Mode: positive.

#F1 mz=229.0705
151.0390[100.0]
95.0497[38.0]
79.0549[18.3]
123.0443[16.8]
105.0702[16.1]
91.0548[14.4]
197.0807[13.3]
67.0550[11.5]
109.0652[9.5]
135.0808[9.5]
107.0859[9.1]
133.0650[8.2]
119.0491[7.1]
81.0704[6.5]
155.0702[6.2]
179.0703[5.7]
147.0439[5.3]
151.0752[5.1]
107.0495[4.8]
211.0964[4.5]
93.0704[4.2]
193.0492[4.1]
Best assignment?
Ion C10H13O6+, likely [M+H]+ of C10H12O6; structure open. Estimated probability 0.95. CE 27.5.
Peaks:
  67.0550 = C5H7+
  79.0549 = C6H7+
  81.0704 = C6H9+
  91.0548 = C7H7+
  93.0704 = C7H9+
  95.0497 = C6H7O+
  105.0702 = C8H9+
  107.0495 = C7H7O+
  107.0859 = C8H11+
  109.0652 = C7H9O+
  119.0491 = C8H7O+
  123.0443 = C7H7O2+
  133.0650 = C9H9O+
  147.0439 = C9H7O2+
  151.0390 = C8H7O3+
  151.0752 = C9H11O2+
  155.0702 = C8H11O3+
  193.0492 = C10H9O4+
Possible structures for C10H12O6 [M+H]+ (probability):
  C=CC1C(O)OC=C(C(=O)O)C1CC(=O)O (in silico): 17%
  other: 83%

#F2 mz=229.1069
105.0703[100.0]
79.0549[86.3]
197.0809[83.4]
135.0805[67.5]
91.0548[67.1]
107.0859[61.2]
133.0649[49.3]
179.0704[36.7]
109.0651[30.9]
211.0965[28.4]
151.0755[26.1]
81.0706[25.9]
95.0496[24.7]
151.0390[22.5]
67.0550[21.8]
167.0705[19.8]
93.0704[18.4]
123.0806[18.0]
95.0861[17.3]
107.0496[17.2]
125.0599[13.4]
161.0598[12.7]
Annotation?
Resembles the [M+H]+ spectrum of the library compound (COC(=O)C1=CC(O)C23OOC1CC2(C)CCC3C(C)C, m/z 297.1697); the precursor differs by -C5H8. Formula C11H16O5, [M+H]+. The link is tentative. CE 27.5.
Peaks:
  67.0550 = C5H7+
  79.0549 = C6H7+
  81.0706 = C6H9+
  91.0548 = C7H7+
  93.0704 = C7H9+
  95.0861 = C7H11+
  105.0703 = C8H9+
  107.0496 = C7H7O+
  107.0859 = C8H11+
  109.0651 = C7H9O+
  123.0806 = C8H11O+
  125.0599 = C7H9O2+
  133.0649 = C9H9O+
  135.0805 = C9H11O+
  151.0755 = C9H11O2+
  161.0598 = C10H9O2+
  179.0704 = C10H11O3+
  197.0809 = C10H13O4+
  211.0965 = C11H15O4+

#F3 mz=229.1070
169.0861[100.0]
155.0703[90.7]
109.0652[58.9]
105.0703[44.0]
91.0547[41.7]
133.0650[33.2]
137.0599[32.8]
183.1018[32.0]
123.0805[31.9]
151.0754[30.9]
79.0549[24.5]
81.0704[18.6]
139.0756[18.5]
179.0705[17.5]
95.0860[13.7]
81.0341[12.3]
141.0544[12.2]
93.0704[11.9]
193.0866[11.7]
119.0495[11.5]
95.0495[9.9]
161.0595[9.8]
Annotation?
Ion C11H17O5+, likely [M+H]+ of C11H16O5; structure open. Estimated probability 0.94. CE 27.5.
Peaks:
  79.0549 = C6H7+
  81.0341 = C5H5O+
  81.0704 = C6H9+
  91.0547 = C7H7+
  93.0704 = C7H9+
  95.0495 = C6H7O+
  95.0860 = C7H11+
  105.0703 = C8H9+
  109.0652 = C7H9O+
  119.0495 = C8H7O+
  123.0805 = C8H11O+
  133.0650 = C9H9O+
  137.0599 = C8H9O2+
  139.0756 = C8H11O2+
  141.0544 = C7H9O3+
  151.0754 = C9H11O2+
  155.0703 = C8H11O3+
  161.0595 = C10H9O2+
  169.0861 = C9H13O3+
  179.0705 = C10H11O3+
  183.1018 = C10H15O3+
  193.0866 = C11H13O3+

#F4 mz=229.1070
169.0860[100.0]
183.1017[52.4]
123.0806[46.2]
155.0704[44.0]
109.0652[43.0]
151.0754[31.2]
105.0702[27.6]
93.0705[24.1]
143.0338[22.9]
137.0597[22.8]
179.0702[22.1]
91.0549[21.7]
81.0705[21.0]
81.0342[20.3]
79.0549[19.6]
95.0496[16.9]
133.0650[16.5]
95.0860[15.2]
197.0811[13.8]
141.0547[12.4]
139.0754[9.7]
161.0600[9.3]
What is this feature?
Ion C11H17O5+, likely [M+H]+ of C11H16O5; structure open. Estimated probability 0.92. CE 27.5.
Peaks:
  79.0549 = C6H7+
  81.0342 = C5H5O+
  81.0705 = C6H9+
  91.0549 = C7H7+
  93.0705 = C7H9+
  95.0496 = C6H7O+
  95.0860 = C7H11+
  105.0702 = C8H9+
  109.0652 = C7H9O+
  123.0806 = C8H11O+
  133.0650 = C9H9O+
  137.0597 = C8H9O2+
  139.0754 = C8H11O2+
  141.0547 = C7H9O3+
  143.0338 = C6H7O4+
  151.0754 = C9H11O2+
  155.0704 = C8H11O3+
  161.0600 = C10H9O2+
  169.0860 = C9H13O3+
  179.0702 = C10H11O3+
  183.1017 = C10H15O3+
  197.0811 = C10H13O4+

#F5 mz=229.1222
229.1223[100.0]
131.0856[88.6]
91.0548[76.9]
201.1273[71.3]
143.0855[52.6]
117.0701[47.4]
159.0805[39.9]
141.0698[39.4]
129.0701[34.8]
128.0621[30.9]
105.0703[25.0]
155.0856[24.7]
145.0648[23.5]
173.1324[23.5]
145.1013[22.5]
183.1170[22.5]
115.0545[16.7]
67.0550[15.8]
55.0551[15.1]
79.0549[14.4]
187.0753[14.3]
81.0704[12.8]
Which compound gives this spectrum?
Ion formula C15H17O2+; adduct and structure open. Estimated probability 1.00. CE 27.5.
Peaks:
  55.0551 = C4H7+
  67.0550 = C5H7+
  79.0549 = C6H7+
  81.0704 = C6H9+
  91.0548 = C7H7+
  105.0703 = C8H9+
  115.0545 = C9H7+
  117.0701 = C9H9+
  128.0621 = C10H8+•
  129.0701 = C10H9+
  131.0856 = C10H11+
  141.0698 = C11H9+
  143.0855 = C11H11+
  145.0648 = C10H9O+
  145.1013 = C11H13+
  155.0856 = C12H11+
  159.0805 = C11H11O+
  173.1324 = C13H17+
  183.1170 = C14H15+
  187.0753 = C12H11O2+
  201.1273 = C14H17O+
  229.1223 = C15H17O2+ (precursor)

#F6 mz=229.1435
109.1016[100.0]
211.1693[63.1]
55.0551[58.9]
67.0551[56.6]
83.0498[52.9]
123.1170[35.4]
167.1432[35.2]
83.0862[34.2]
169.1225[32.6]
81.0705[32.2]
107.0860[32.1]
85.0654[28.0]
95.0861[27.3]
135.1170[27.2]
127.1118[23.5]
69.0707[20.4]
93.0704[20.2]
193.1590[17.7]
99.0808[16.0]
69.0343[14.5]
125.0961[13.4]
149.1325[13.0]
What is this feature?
Ion C12H21O4+, likely [M+H]+ of C12H20O4; structure open. Estimated probability 0.92. CE 27.5.
Peaks:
  55.0551 = C4H7+
  67.0551 = C5H7+
  69.0343 = C4H5O+
  69.0707 = C5H9+
  81.0705 = C6H9+
  83.0498 = C5H7O+
  83.0862 = C6H11+
  85.0654 = C5H9O+
  93.0704 = C7H9+
  95.0861 = C7H11+
  99.0808 = C6H11O+
  107.0860 = C8H11+
  109.1016 = C8H13+
  123.1170 = C9H15+
  125.0961 = C8H13O+
  127.1118 = C8H15O+
  135.1170 = C10H15+
  149.1325 = C11H17+
  167.1432 = C11H19O+
  169.1225 = C10H17O2+

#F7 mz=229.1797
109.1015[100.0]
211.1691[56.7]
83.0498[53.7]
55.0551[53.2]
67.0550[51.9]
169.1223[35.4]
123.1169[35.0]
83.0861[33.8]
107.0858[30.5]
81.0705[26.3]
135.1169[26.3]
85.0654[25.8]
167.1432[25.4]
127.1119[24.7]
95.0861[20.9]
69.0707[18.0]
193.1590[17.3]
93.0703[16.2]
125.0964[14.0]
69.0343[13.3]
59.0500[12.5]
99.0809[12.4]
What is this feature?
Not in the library, but it fragments like FA 18:2;O offset by -68.0626 = -C5H8. So [M+H]+ of C13H24O3. The link is tentative. CE 27.5.
Peaks:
  55.0551 = C4H7+
  67.0550 = C5H7+
  69.0343 = C4H5O+
  69.0707 = C5H9+
  81.0705 = C6H9+
  83.0498 = C5H7O+
  83.0861 = C6H11+
  85.0654 = C5H9O+
  93.0703 = C7H9+
  95.0861 = C7H11+
  99.0809 = C6H11O+
  107.0858 = C8H11+
  109.1015 = C8H13+
  123.1169 = C9H15+
  125.0964 = C8H13O+
  135.1169 = C10H15+
  193.1590 = C13H21O+
  211.1691 = C13H23O2+

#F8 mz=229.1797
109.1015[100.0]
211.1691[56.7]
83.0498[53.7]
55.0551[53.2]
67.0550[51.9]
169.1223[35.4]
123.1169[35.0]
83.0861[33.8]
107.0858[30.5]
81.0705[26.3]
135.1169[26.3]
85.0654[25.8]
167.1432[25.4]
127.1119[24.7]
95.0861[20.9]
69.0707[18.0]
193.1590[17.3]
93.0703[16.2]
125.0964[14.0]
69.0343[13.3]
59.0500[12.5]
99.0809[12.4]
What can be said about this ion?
Level 3: related to FA 18:2;O, with -C5H8 (-68.0626 Da). Formula C13H24O3, [M+H]+. Treat the relationship as a lead only. CE 27.5.
Peaks:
  55.0551 = C4H7+
  67.0550 = C5H7+
  69.0343 = C4H5O+
  69.0707 = C5H9+
  81.0705 = C6H9+
  83.0498 = C5H7O+
  83.0861 = C6H11+
  85.0654 = C5H9O+
  93.0703 = C7H9+
  95.0861 = C7H11+
  99.0809 = C6H11O+
  107.0858 = C8H11+
  109.1015 = C8H13+
  123.1169 = C9H15+
  125.0964 = C8H13O+
  135.1169 = C10H15+
  193.1590 = C13H21O+
  211.1691 = C13H23O2+

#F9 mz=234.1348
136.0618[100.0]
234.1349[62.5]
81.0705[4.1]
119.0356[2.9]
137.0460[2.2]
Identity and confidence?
Ion formula C11H16N5O+; adduct and structure open. Likely class: Imidazopyrimidines. Estimated probability 0.99. CE 27.5.
Peaks:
  81.0705 = C6H9+
  136.0618 = C5H6N5+
  234.1349 = C11H16N5O+ (precursor)

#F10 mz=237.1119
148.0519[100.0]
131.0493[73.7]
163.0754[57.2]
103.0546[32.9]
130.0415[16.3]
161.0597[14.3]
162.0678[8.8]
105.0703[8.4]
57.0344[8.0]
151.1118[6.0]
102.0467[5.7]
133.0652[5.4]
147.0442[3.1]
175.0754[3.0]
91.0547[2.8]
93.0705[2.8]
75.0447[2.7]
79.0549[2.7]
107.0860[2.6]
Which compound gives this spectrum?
Ion formula C13H17O4+; adduct and structure open. Estimated probability 1.00. CE 27.5.
Peaks:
  57.0344 = C3H5O+
  103.0546 = C8H7+
  105.0703 = C8H9+
  130.0415 = C9H6O+•
  131.0493 = C9H7O+
  133.0652 = C9H9O+
  148.0519 = C9H8O2+•
  151.1118 = C10H15O+
  161.0597 = C10H9O2+
  163.0754 = C10H11O2+

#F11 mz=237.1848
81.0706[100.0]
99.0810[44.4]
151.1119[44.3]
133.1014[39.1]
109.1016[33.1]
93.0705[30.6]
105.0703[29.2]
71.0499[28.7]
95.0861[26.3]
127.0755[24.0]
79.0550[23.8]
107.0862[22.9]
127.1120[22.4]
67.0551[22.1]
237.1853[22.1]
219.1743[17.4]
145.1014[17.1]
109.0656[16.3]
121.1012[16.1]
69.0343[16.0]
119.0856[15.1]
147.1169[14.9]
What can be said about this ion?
Ion formula C15H25O2+; adduct and structure open. Estimated probability 1.00. CE 27.5.
Peaks:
  67.0551 = C5H7+
  69.0343 = C4H5O+
  71.0499 = C4H7O+
  79.0550 = C6H7+
  81.0706 = C6H9+
  93.0705 = C7H9+
  95.0861 = C7H11+
  99.0810 = C6H11O+
  105.0703 = C8H9+
  107.0862 = C8H11+
  109.0656 = C7H9O+
  109.1016 = C8H13+
  119.0856 = C9H11+
  121.1012 = C9H13+
  127.0755 = C7H11O2+
  127.1120 = C8H15O+
  133.1014 = C10H13+
  147.1169 = C11H15+
  151.1119 = C10H15O+
  219.1743 = C15H23O+
  237.1853 = C15H25O2+ (precursor)

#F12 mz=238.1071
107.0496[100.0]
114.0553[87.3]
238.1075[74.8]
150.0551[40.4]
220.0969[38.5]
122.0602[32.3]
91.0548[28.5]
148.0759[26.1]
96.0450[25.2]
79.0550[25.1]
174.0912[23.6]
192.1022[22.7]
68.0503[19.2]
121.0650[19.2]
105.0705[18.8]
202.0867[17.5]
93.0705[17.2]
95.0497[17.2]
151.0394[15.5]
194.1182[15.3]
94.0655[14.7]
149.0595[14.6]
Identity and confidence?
Ion formula C12H16NO4+; adduct and structure open. Estimated probability 0.99. CE 27.5.
Peaks:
  68.0503 = C4H6N+
  79.0550 = C6H7+
  91.0548 = C7H7+
  93.0705 = C7H9+
  94.0655 = C6H8N+
  95.0497 = C6H7O+
  96.0450 = C5H6NO+
  105.0705 = C8H9+
  107.0496 = C7H7O+
  114.0553 = C5H8NO2+
  121.0650 = C8H9O+
  122.0602 = C7H8NO+
  148.0759 = C9H10NO+
  149.0595 = C9H9O2+
  150.0551 = C8H8NO2+
  151.0394 = C8H7O3+
  174.0912 = C11H12NO+
  192.1022 = C11H14NO2+
  194.1182 = C11H16NO2+
  202.0867 = C12H12NO2+
  220.0969 = C12H14NO3+
  238.1075 = C12H16NO4+ (precursor)

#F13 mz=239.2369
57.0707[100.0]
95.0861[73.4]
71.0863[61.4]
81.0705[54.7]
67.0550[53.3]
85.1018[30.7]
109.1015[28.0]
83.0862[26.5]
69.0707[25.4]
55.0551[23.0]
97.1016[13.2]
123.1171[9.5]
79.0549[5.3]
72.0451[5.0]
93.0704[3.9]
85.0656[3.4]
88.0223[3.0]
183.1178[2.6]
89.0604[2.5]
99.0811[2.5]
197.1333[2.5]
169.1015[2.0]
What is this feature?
Ion formula C16H31O+; adduct and structure open. Likely class: Fatty Acyls. Estimated probability 1.00. CE 27.5.
Peaks:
  55.0551 = C4H7+
  57.0707 = C4H9+
  67.0550 = C5H7+
  69.0707 = C5H9+
  71.0863 = C5H11+
  79.0549 = C6H7+
  81.0705 = C6H9+
  83.0862 = C6H11+
  85.1018 = C6H13+
  95.0861 = C7H11+
  97.1016 = C7H13+
  109.1015 = C8H13+
  123.1171 = C9H15+

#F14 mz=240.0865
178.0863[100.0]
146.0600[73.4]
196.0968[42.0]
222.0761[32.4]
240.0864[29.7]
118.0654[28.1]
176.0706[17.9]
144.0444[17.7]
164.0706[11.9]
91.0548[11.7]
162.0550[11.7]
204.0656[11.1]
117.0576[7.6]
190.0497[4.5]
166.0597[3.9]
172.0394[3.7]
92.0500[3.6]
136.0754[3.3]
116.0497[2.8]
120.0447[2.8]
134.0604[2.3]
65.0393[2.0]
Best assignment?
Ion C11H14NO5+, likely [M+H]+ of C11H13NO5; structure open. Estimated probability 0.82. CE 27.5.
Peaks:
  91.0548 = C7H7+
  118.0654 = C8H8N+
  144.0444 = C9H6NO+
  146.0600 = C9H8NO+
  162.0550 = C9H8NO2+
  164.0706 = C9H10NO2+
  176.0706 = C10H10NO2+
  178.0863 = C10H12NO2+
  190.0497 = C10H8NO3+
  196.0968 = C10H14NO3+
  204.0656 = C11H10NO3+
  222.0761 = C11H12NO4+
  240.0864 = C11H14NO5+ (precursor)

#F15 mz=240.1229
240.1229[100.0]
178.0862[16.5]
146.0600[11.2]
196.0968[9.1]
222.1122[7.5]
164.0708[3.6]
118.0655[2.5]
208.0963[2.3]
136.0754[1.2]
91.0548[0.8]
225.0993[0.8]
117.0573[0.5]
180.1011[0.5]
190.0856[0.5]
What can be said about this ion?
Ion C12H18NO4+, likely [M+H]+ of C12H17NO4; structure open. Estimated probability 0.75. CE 27.5.
Peaks:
  91.0548 = C7H7+
  118.0655 = C8H8N+
  136.0754 = C8H10NO+
  146.0600 = C9H8NO+
  164.0708 = C9H10NO2+
  178.0862 = C10H12NO2+
  196.0968 = C10H14NO3+
  208.0963 = C11H14NO3+
  222.1122 = C12H16NO3+
  240.1229 = C12H18NO4+ (precursor)

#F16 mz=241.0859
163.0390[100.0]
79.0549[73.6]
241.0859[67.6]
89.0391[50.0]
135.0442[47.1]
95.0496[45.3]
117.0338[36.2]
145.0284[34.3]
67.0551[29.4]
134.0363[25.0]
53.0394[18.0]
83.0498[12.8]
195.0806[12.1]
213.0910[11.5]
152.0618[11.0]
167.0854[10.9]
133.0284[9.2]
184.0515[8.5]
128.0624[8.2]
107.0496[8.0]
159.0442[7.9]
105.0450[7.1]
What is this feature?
Ion formula C15H13O3+; adduct and structure open. Estimated probability 0.98. CE 27.5.
Peaks:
  53.0394 = C4H5+
  67.0551 = C5H7+
  79.0549 = C6H7+
  83.0498 = C5H7O+
  89.0391 = C7H5+
  95.0496 = C6H7O+
  107.0496 = C7H7O+
  117.0338 = C8H5O+
  133.0284 = C8H5O2+
  134.0363 = C8H6O2+•
  135.0442 = C8H7O2+
  145.0284 = C9H5O2+
  152.0618 = C12H8+•
  159.0442 = C10H7O2+
  163.0390 = C9H7O3+
  167.0854 = C13H11+
  195.0806 = C14H11O+
  213.0910 = C14H13O2+
  241.0859 = C15H13O3+ (precursor)

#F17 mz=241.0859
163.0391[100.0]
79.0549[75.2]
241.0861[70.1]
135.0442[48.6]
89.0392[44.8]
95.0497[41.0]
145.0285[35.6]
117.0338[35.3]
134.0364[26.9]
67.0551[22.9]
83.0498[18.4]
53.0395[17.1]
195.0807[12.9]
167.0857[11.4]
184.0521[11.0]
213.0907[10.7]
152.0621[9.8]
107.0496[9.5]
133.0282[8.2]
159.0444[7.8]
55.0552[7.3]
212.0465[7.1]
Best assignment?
Ion formula C15H13O3+; adduct and structure open. Estimated probability 0.98. CE 27.5.
Peaks:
  53.0395 = C4H5+
  55.0552 = C4H7+
  67.0551 = C5H7+
  79.0549 = C6H7+
  83.0498 = C5H7O+
  89.0392 = C7H5+
  95.0497 = C6H7O+
  107.0496 = C7H7O+
  117.0338 = C8H5O+
  133.0282 = C8H5O2+
  134.0364 = C8H6O2+•
  135.0442 = C8H7O2+
  145.0285 = C9H5O2+
  159.0444 = C10H7O2+
  163.0391 = C9H7O3+
  167.0857 = C13H11+
  184.0521 = C12H8O2+•
  195.0807 = C14H11O+
  213.0907 = C14H13O2+
  241.0861 = C15H13O3+ (precursor)

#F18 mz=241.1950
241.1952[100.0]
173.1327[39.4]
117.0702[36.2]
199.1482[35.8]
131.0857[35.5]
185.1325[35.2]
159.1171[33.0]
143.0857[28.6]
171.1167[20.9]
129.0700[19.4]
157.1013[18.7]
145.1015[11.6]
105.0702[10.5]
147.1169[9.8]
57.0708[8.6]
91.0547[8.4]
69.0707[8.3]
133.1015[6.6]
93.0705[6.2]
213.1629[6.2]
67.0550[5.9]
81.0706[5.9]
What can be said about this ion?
Ion formula C18H25+; adduct and structure open. Estimated probability 0.99. CE 27.5.
Peaks:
  57.0708 = C4H9+
  67.0550 = C5H7+
  69.0707 = C5H9+
  81.0706 = C6H9+
  91.0547 = C7H7+
  93.0705 = C7H9+
  105.0702 = C8H9+
  117.0702 = C9H9+
  129.0700 = C10H9+
  131.0857 = C10H11+
  133.1015 = C10H13+
  143.0857 = C11H11+
  145.1015 = C11H13+
  147.1169 = C11H15+
  157.1013 = C12H13+
  159.1171 = C12H15+
  171.1167 = C13H15+
  173.1327 = C13H17+
  185.1325 = C14H17+
  199.1482 = C15H19+
  241.1952 = C18H25+ (precursor)

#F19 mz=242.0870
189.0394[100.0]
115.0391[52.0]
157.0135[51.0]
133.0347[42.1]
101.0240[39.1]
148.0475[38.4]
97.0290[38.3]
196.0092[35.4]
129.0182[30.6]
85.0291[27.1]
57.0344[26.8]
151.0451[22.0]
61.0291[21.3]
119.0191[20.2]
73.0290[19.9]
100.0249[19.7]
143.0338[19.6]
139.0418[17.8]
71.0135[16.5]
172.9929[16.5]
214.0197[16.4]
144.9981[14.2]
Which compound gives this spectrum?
Ion C7H16NO8+, likely [M+NH4]+ of C7H12O8; structure open. Estimated probability 0.94. CE 27.5.
Peaks:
  57.0344 = C3H5O+
  61.0291 = C2H5O2+
  71.0135 = C3H3O2+
  73.0290 = C3H5O2+
  85.0291 = C4H5O2+
  97.0290 = C5H5O2+
  101.0240 = C4H5O3+
  115.0391 = C5H7O3+
  129.0182 = C5H5O4+
  143.0338 = C6H7O4+
  144.9981 = CH5O8+
  157.0135 = C6H5O5+
  189.0394 = C7H9O6+

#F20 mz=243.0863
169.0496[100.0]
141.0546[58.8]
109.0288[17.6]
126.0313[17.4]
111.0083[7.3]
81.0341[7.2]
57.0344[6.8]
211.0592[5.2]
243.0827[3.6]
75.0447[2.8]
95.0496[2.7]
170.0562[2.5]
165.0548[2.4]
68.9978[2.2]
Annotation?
Ion C11H15O6+, likely [M+H]+ of C11H14O6; structure open. Estimated probability 0.98. CE 27.5.
Peaks:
  57.0344 = C3H5O+
  81.0341 = C5H5O+
  109.0288 = C6H5O2+
  111.0083 = C5H3O3+
  126.0313 = C6H6O3+•
  141.0546 = C7H9O3+
  169.0496 = C8H9O4+

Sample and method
Study organism: Lonicera japonica
Mass spectrometer: Q Exactive
Title: Reference metabolome of Lonicera japonica, several tissues, redundant spectra removed
